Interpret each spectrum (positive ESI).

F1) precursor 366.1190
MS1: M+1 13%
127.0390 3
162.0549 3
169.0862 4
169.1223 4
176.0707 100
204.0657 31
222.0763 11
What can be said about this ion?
The ion is C17H20NO8+. Estimated probability 0.99. It comes off at 2.3 min. CE 30.
Fragment ions: 222.0763 C11H12NO4+ loss of C6H8O4; 204.0657 C11H10NO3+ loss of C6H10O5; 176.0707 C10H10NO2+ loss of C7H10O6; 169.0862 C9H13O3+ loss of C8H7NO5

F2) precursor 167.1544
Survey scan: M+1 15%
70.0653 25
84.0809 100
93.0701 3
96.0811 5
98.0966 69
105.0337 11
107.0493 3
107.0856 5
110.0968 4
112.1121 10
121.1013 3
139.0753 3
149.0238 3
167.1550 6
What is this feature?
The ion is C10H19N2+. Estimated probability 0.99. It comes off at 2.3 min. CE 30.
Fragment ions: 167.1550 C10H19N2+ (precursor); 112.1121 C7H14N+ loss of C3H5N; 110.0968 C7H12N+ loss of C3H7N; 107.0856 C8H11+ loss of C2H8N2; 98.0966 C6H12N+ loss of C4H7N; 96.0811 C6H10N+ loss of C4H9N; 84.0809 C5H10N+ loss of C5H9N; 70.0653 C4H8N+ loss of C6H11N

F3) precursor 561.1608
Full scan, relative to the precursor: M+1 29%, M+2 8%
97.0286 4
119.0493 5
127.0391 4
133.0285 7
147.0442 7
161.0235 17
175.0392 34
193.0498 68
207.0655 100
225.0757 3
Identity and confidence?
The ion is C27H29O13+. Estimated probability 1.00. It comes off at 2.3 min. CE 30.
Fragment ions: 207.0655 C11H11O4+; 193.0498 C10H9O4+; 175.0392 C10H7O3+; 161.0235 C9H5O3+; 147.0442 C9H7O2+; 133.0285 C8H5O2+; 119.0493 C8H7O+; 97.0286 C5H5O2+

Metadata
Organism: Arabidopsis thaliana
Acquired on: Thermo Q Exactive HF hybrid Orbitrap
Method: HILIC amide, positive mode
Material: plant tissue
Project: Arabidopsis Nit1 knockout metabolomics
Accession: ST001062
